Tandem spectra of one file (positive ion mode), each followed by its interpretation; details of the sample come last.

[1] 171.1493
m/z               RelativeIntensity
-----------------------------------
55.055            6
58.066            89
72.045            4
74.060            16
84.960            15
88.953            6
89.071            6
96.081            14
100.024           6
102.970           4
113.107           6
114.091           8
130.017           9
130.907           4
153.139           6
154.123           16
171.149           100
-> Likely formula C9H18N2O ([M+H]+, ion C9H19N2O+). tR 0.3 min.
Annotated peaks: 55.055 C4H7+; 58.066 C3H8N+; 72.045 C3H6NO+ loss of C6H13N; 74.060 C3H8NO+ loss of C6H11N; 89.071 C3H9N2O+ loss of C6H10; 96.081 C6H10N+ loss of C3H9NO; 113.107 C6H13N2+ loss of C3H6O; 114.091 C6H12NO+ loss of C3H7N; 153.139 C9H17N2+ loss of H2O; 154.123 C9H16NO+ loss of NH3; 171.149 C9H19N2O+ (precursor)

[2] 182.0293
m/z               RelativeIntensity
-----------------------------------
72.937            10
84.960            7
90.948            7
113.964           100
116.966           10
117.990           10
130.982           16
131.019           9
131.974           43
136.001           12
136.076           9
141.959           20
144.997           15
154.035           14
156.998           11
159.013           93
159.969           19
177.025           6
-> No annotation. tR 0.4 min.

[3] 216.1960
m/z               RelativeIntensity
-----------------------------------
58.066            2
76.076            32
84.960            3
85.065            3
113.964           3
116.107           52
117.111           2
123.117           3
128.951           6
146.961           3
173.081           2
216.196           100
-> Likely formula C12H25NO2 ([M+H]+, ion C12H26NO2+). tR 0.4 min.
Chance of each structure for C12H25NO2 [M+H]+: 1-(2-hydroxypropyl)-2,2,6,6-tetramethylpiperidin-4-ol, CC(O)CN1C(C)(C)CC(O)CC1(C)C, p=0.30; 1-(3-hydroxypropyl)-2,2,6,6-tetramethylpiperidin-4-ol, CC1(C)CC(O)CC(C)(C)N1CCCO (in silico), p=0.08; 1-(2-methoxyethyl)-2,2,6,6-tetramethylpiperidin-4-ol, COCCN1C(C)(C)CC(O)CC1(C)C, p=0.04; other, p=0.58
Annotated peaks: 58.066 C3H8N+; 76.076 C3H10NO+; 85.065 C5H9O+; 116.107 C6H14NO+; 123.117 C9H15+ loss of C3H11NO2; 216.196 C12H26NO2+ (precursor)

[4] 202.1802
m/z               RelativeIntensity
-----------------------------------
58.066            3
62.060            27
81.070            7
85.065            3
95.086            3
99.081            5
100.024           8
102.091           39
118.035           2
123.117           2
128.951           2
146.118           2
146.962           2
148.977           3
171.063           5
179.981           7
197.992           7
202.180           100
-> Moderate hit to 4-Hydroxy-1-(2-hydroxyethyl)-2,2,6,6-tetramethylpiperidine, CC1(C)CC(O)CC(C)(C)N1CCO; C11H23NO2 as [M+H]+. The formula is firmer than the structure. tR 0.4 min.
Annotated peaks: 62.060 C2H8NO+; 81.070 C6H9+; 85.065 C5H9O+; 102.091 C5H12NO+; 123.117 C9H15+ loss of C2H9NO2; 146.118 C7H16NO2+ loss of C4H8; 202.180 C11H24NO2+ (precursor)

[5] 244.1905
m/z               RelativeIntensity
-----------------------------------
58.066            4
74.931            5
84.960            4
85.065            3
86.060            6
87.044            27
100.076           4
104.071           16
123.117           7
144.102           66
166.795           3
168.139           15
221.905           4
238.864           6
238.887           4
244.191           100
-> Likely formula C13H25NO3 ([M+H]+, ion C13H26NO3+). tR 0.5 min.
Chance of each structure for C13H25NO3 [M+H]+: CC1(C)CC(O)CC(C)(C)N1CCCC(=O)O, p=0.10; other, p=0.90
Annotated peaks: 58.066 C3H8N+; 85.065 C5H9O+; 86.060 C4H8NO+; 87.044 C4H7O2+; 100.076 C5H10NO+; 104.071 C4H10NO2+; 123.117 C9H15+; 144.102 C7H14NO2+; 168.139 C10H18NO+ loss of C3H8O2; 244.191 C13H26NO3+ (precursor)

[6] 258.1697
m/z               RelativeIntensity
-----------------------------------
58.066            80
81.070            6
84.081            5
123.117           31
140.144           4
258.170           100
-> Likely formula C13H23NO4 ([M+H]+, ion C13H24NO4+). tR 0.9 min.
Chance of each structure for C13H23NO4 [M+H]+: 4-oxo-4-(2,2,6,6-tetramethylpiperidin-4-yl)oxybutanoic acid, CC1(C)CC(OC(=O)CCC(=O)O)CC(C)(C)N1, p=0.39; COC(=O)CC(=O)OC1CC(C)(C)NC(C)(C)C1, p=0.07; other, p=0.54
Annotated peaks: 58.066 C3H8N+; 81.070 C6H9+; 84.081 C5H10N+; 123.117 C9H15+; 140.144 C9H18N+; 258.170 C13H24NO4+ (precursor)

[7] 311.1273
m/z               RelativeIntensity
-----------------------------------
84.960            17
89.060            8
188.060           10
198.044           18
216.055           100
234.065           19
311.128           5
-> Not annotated. tR 1.0 min.

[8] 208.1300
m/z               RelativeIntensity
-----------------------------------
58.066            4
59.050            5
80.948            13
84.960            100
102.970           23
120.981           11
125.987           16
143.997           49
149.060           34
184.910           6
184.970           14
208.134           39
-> No confident match or formula. tR 1.3 min.

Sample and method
Source given for the study: environmental samples
Acquired on: Q Exactive
Preparation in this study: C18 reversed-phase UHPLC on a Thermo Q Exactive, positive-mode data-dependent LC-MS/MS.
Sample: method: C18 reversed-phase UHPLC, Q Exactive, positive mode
Dataset: EMP 500 Metabolomics
